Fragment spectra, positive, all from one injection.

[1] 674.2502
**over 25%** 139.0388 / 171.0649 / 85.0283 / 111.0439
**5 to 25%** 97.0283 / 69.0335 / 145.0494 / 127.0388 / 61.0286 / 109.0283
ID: Composition C26H44NO19+; not identified further. CE 27.5.

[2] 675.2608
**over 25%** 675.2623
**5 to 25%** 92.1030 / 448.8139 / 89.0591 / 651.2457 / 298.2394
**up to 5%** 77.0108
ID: No annotation. CE 27.5.

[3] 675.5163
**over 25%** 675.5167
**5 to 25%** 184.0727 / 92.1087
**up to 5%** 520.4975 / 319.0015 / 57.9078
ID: Unknown. CE 27.5.

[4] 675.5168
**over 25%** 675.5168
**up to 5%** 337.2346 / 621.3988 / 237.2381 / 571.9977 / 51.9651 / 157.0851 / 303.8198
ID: No confident match or formula. CE 27.5.

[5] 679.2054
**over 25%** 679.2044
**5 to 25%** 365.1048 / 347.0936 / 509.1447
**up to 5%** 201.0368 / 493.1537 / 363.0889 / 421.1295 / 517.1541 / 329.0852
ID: Likely formula C26H40O19 ([M+Na]+, ion C26H40NaO19+). CE 27.5.

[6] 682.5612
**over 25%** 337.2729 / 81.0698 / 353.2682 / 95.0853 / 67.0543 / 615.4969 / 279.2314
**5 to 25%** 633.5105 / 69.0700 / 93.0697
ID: Likely formula C40H72O7 ([M+NH4]+, ion C40H76NO7+). CE 27.5.

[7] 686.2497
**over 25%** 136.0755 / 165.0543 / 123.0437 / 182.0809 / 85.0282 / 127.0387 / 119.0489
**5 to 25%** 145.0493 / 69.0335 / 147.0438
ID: Level 4: C27H44NO19+. CE 27.5.

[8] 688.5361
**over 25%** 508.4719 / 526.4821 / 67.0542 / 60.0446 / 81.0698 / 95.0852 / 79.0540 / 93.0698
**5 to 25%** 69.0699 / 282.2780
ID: Fragments: 526.4821 C32H64NO4+, 508.4719 C32H62NO3+, 67.0542 C5H7+. Composition C38H74NO9+; not identified further. CE 27.5.

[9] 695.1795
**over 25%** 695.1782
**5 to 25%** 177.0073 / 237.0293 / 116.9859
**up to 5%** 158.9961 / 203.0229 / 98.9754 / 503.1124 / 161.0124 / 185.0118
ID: No confident match or formula. CE 27.5.

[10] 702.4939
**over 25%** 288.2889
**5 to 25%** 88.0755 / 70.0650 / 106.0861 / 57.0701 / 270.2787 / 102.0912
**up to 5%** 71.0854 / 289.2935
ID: Best formula C41H67NO8 as [M+H]+; not identified further. CE 27.5.

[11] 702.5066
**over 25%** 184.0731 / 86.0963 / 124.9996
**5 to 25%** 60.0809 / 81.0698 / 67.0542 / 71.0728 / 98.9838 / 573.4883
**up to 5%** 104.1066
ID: Lipid: PC 30:2 (C38H72NO8P, [M+H]+). Only the total of carbons and double bonds is known. CE 27.5.

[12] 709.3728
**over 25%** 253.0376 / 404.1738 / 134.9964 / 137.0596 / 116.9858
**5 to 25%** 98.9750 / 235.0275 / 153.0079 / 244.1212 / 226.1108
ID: Unknown. CE 27.5.

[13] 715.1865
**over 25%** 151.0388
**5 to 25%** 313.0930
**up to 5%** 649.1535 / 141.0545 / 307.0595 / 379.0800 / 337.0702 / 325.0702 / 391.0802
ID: Peaks explained: 649.1535 C33H29O14+, 307.0595 C18H11O5+, 151.0388 C8H7O3+, 141.0545 C7H9O3+. Likely formula C34H34O17 ([M+H]+, ion C34H35O17+). Class: Flavonoids. CE 27.5.
Structure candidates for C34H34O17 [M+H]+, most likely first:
  COc1cc(C(=O)OC2C(c3c(O)c(C4OCC(O)C(O)C4O)c(O)c4c(=O)cc(-c5ccc(O)cc5)oc34)OC(CO)C(O)C2O)ccc1O (in silico) 7%
  COc1cc(C(=O)OC2C(c3c(O)c(C4OC(CO)C(O)C(O)C4O)c(O)c4c(=O)cc(-c5ccc(O)cc5)oc34)OCC(O)C2O)ccc1O (in silico) 3%
  not listed 90%

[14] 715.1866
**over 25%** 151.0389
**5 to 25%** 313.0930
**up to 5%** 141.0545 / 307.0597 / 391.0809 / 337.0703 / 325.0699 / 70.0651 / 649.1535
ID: Main product ions: 391.0809 C22H15O7+, 337.0703 C19H13O6+, 307.0597 C18H11O5+, 151.0389 C8H7O3+, 141.0545 C7H9O3+. Likely formula C34H34O17 ([M+H]+, ion C34H35O17+). Class: Flavonoids. CE 27.5.
Structure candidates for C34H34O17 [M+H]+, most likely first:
  COc1cc(C(=O)OC2C(c3c(O)c(C4OCC(O)C(O)C4O)c(O)c4c(=O)cc(-c5ccc(O)cc5)oc34)OC(CO)C(O)C2O)ccc1O (in silico) 7%
  COc1cc(C(=O)OC2C(c3c(O)c(C4OC(CO)C(O)C(O)C4O)c(O)c4c(=O)cc(-c5ccc(O)cc5)oc34)OCC(O)C2O)ccc1O (in silico) 3%
  not listed 90%

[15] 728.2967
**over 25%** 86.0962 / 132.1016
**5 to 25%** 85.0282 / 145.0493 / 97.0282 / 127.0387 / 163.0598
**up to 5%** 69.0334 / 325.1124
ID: Level 4: C30H50NO19+. CE 27.5.

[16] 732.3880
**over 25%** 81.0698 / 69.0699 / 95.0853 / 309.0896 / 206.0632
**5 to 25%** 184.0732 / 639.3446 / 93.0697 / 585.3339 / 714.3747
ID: Assigned ions: 639.3446 C37H44FN6O3+, 95.0853 C7H11+, 81.0698 C6H9+, 69.0699 C5H9+. Formula C39H50FN7O6 ([M+H]+), rings plus double bonds: 18. No structure assigned. CE 27.5.

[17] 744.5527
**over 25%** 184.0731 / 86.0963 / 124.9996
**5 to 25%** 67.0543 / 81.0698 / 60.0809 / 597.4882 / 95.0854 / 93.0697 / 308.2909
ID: Composition C41H79NO8P+; not identified further. Class: Glycerophospholipids. CE 27.5.

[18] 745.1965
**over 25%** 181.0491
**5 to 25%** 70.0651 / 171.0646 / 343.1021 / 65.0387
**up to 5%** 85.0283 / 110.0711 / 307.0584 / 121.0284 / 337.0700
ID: Likely formula C35H36O18 ([M+H]+, ion C35H37O18+). CE 27.5.

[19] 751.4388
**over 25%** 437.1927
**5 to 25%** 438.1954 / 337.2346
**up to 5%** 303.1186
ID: Unassigned. CE 27.5.

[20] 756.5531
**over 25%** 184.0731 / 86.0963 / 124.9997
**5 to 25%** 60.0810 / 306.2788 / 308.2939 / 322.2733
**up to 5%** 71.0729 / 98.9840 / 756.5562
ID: [M+H]+ of PC 34:3, C42H78NO8P (rule-based lipid annotation). Only the total of carbons and double bonds is known. CE 27.5.

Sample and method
Species named by the depositors: Triticum aestivum
Acquired on: Q Exactive
Title: Reference metabolome of Triticum aestivum, several tissues, redundant spectra removed
